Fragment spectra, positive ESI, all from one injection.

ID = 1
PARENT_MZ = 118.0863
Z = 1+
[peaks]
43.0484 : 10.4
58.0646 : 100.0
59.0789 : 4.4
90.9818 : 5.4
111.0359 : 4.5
Ion formula C5H12NO2+; adduct and structure open. (p = 1.00). RT 6.6 min.
Peak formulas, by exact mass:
- 58.0646: C3H8N+

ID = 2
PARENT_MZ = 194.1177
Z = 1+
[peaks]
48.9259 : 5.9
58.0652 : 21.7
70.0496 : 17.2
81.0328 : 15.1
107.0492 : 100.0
Likely formula C11H15NO2 ([M+H]+, ion C11H16NO2+). (p = 0.93). RT 6.8 min.
Peak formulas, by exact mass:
- 107.0492: C7H7O+
- 81.0328: C5H5O+
- 58.0652: C3H8N+

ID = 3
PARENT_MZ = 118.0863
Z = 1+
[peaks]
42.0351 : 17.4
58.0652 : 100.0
Ion formula C5H12NO2+; adduct and structure open. (p = 1.00). RT 7.0 min.
Peak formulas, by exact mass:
- 58.0652: C3H8N+

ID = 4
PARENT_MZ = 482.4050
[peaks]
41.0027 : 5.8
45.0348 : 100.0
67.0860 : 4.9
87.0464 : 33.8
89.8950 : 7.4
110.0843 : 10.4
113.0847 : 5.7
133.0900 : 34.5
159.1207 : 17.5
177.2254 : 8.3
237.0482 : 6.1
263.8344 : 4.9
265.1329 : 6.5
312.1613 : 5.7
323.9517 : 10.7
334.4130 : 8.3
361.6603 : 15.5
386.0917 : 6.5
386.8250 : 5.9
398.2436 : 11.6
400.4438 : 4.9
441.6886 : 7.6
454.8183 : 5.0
Unknown. RT 7.4 min.

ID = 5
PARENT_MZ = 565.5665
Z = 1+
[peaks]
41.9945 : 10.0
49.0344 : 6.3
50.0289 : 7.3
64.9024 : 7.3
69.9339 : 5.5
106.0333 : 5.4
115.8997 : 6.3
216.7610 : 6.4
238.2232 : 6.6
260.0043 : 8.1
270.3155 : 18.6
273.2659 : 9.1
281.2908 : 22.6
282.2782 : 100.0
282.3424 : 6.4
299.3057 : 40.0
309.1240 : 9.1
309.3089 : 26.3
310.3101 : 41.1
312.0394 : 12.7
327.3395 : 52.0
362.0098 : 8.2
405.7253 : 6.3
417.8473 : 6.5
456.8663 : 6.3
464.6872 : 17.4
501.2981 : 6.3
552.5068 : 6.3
Ion formula C36H73N2O2+; adduct and structure open. (p = 0.90). RT 8.2 min.
Peak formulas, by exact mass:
- 310.3101: C20H40NO+
- 299.3057: C18H39N2O+
- 282.2782: C18H36NO+
- 270.3155: C18H40N+
Possible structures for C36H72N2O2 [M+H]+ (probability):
- 0.33 N-[2-(hexadecanoylamino)ethyl]octadecanamide, CCCCCCCCCCCCCCCCCC(=O)NCCNC(=O)CCCCCCCCCCCCCCC
- 0.17 N-[4-(hexadecanoylamino)butyl]hexadecanamide, CCCCCCCCCCCCCCCC(=O)NCCCCNC(=O)CCCCCCCCCCCCCCC
- 0.50 other

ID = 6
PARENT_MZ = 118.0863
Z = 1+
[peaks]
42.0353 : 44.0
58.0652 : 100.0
Ion formula C5H12NO2+; adduct and structure open. (p = 0.99). RT 8.8 min.
Peak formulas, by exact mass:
- 58.0652: C3H8N+

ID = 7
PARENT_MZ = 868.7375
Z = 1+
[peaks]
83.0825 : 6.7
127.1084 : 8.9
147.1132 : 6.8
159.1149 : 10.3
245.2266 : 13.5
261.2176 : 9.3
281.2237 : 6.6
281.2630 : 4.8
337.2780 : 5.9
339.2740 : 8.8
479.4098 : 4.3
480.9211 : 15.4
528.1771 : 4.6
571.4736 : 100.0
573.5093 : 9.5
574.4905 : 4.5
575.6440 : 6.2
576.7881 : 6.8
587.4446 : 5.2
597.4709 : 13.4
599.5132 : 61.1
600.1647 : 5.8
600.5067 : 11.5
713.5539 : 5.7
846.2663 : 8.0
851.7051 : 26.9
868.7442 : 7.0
Ion formula C55H98NO6+; adduct and structure open. Likely class: Glycerolipids. (p = 0.99). RT 9.2 min.
Peak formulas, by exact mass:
- 868.7442: C55H98NO6+ precursor
- 573.5093: C34H69O6+
- 571.4736: C37H63O4+
- 479.4098: C30H55O4+
- 245.2266: C18H29+

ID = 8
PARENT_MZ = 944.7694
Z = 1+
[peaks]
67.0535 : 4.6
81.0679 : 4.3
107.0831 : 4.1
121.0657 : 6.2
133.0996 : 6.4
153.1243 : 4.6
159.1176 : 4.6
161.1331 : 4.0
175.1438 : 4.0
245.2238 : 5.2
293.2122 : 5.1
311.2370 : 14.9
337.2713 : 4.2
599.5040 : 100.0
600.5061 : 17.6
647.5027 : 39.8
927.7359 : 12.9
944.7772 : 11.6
Level 3: TG 58:10 | C61H98O6 | [M+NH4]+. RT 9.3 min.
Peak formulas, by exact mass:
- 944.7772: C61H102NO6+ precursor
- 647.5027: C43H67O4+
- 599.5040: C39H67O4+
- 311.2370: C22H31O+
- 293.2122: C18H29O3+
- 161.1331: C12H17+
- 159.1176: C12H15+
- 67.0535: C5H7+

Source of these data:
Organism: Mus musculus
Preparation in this study: Plasma lipidomics by CSH column LC-QTOF (Agilent 6530B), positive mode, MS/MS of pooled samples.
Study design: Plasma from NOD mice that progressed to type 1 diabetes or stayed non-diabetic was profiled by metabolomics and lipidomics to find biomarkers of beta-cell destruction and disease progression.
Strain: NOD
Method: CSH lipidomics, positive mode, MS/MS, Agilent 6530B QTOF
Material: plasma
Health: diabetic
Data set: Metabolomics Workbench ST000075 - GNPS - Combined Metabolomics and Lipidomics of Type 1 Diabetes (QTOF)
Tags: Metabolomics Workbench, ST000075, biomarker study
